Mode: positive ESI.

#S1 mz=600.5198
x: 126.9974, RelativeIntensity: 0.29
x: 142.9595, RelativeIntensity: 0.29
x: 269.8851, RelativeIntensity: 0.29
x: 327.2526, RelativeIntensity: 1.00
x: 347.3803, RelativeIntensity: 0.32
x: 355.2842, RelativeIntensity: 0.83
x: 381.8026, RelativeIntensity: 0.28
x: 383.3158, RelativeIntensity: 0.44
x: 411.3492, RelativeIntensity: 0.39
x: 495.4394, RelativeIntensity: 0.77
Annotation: Likely formula C35H66O6 ([M+NH4]+, ion C35H70NO6+). Likely class: Glycerolipids. Eluted at 1135 s.
Annotated peaks: 327.2526 C19H35O4+; 355.2842 C21H39O4+; 383.3158 C23H43O4+; 495.4394 C31H59O4+

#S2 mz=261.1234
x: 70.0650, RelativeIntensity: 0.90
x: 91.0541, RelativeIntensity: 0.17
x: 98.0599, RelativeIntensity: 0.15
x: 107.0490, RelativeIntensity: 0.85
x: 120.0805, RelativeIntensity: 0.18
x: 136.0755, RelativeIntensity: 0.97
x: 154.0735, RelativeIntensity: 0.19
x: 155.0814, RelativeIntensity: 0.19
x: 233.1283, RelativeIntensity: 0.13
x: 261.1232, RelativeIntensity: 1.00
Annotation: cyclo(tyrosyl-prolyl), C14H16N2O3, [M+H]+, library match (level 2). SMILES O=C1C(Cc2ccc(O)cc2)N=C(O)C2CCCN12. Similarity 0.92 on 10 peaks. Eluted at 1136 s.
Annotated peaks: 70.0650 C4H8N+ pyrrolinium (proline/pyrrolidine immonium); 98.0599 C5H8NO+; 107.0490 C7H7O+ hydroxybenzyl; 136.0755 C8H10NO+ tyrosine immonium; 154.0735 C7H10N2O2+•; 155.0814 C7H11N2O2+ (*C1N=C(O)C2CCCN2C1=O); 233.1283 C13H17N2O2+ (loss of CO); 261.1232 precursor

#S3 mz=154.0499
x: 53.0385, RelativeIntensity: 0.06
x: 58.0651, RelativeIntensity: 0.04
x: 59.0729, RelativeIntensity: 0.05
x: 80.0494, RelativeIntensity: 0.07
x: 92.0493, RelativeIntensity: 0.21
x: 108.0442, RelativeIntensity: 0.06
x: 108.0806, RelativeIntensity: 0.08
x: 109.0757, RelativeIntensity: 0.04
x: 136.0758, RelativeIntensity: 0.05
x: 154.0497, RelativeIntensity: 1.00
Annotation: Likely formula C7H7NO3 ([M+H]+, ion C7H8NO3+). Eluted at 1137 s.
Annotated peaks: 53.0385 C4H5+; 80.0494 C5H6N+ (loss of C2H2O3); 92.0493 C6H6N+ (loss of CH2O3); 108.0442 C6H6NO+ (loss of CH2O2); 154.0497 precursor

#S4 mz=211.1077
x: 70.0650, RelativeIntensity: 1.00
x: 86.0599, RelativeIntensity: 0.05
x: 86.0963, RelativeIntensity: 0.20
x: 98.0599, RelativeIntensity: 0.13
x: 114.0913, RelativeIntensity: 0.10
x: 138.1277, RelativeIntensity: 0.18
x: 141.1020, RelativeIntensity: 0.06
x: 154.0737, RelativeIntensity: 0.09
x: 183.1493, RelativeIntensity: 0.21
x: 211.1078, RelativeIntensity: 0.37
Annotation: Likely formula C10H14N2O3 ([M+H]+, ion C10H15N2O3+). Eluted at 1134 s.
Annotated peaks: 70.0650 C4H8N+; 86.0599 C4H8NO+; 86.0963 C5H12N+; 98.0599 C5H8NO+; 114.0913 C6H12NO+ (loss of C4H3NO2); 141.1020 C7H13N2O+ (loss of C3H2O2); 211.1078 precursor
Chance of each structure for C10H14N2O3 [M+H]+: Cyclic-Pro-hyp, O=C1C2CC(O)CN2C(=O)C2CCCN12 30%; other 70%

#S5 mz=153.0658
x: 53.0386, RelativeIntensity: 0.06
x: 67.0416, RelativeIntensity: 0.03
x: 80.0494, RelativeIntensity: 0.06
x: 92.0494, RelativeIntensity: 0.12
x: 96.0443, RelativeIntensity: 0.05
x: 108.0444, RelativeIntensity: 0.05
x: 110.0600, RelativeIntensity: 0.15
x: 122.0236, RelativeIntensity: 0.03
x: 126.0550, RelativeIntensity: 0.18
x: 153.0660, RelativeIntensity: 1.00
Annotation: N1-Methyl-2-pyridone-5-carboxamide, Cn1cc(C(N)=O)ccc1=O or a close isomer (C7H8N2O2, [M+H]+). Eluted at 1136 s.
Annotated peaks: 53.0386 C4H5+; 80.0494 C5H6N+ (loss of C2H3NO2); 92.0494 C6H6N+ (loss of CH3NO2); 96.0443 C5H6NO+ (loss of C2H3NO); 108.0444 C6H6NO+ (loss of CH3NO); 110.0600 C6H8NO+ (loss of HNCO); 122.0236 C6H4NO2+ (loss of CH5N); 126.0550 C6H8NO2+ (loss of HCN); 153.0660 precursor
Chance of each structure for C7H8N2O2 [M+H]+: N1-Methyl-2-pyridone-5-carboxamide, Cn1cc(C(N)=O)ccc1=O 48%; other 52%

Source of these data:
Acquired on: Orbitrap Fusion Lumos
Study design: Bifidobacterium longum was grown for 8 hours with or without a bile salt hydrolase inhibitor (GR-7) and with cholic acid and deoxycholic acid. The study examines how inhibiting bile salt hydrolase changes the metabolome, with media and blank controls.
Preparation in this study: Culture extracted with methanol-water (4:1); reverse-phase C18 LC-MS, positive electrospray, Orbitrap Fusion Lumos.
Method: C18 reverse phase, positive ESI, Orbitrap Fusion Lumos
Treatment: cholic acid and deoxycholic acid without GR-7
Material: culture
Extract: methanol-water (4:1)
Run type: medium control
Dataset: Bile salt hydrolase Inhibitor (GR-7) and Cholic acid (CA)/Deoxycholic Acid (DCA) treated Bifidobacterium Samples
Keywords: Bifidobacterium, Bile Acids, GR-7
Accession: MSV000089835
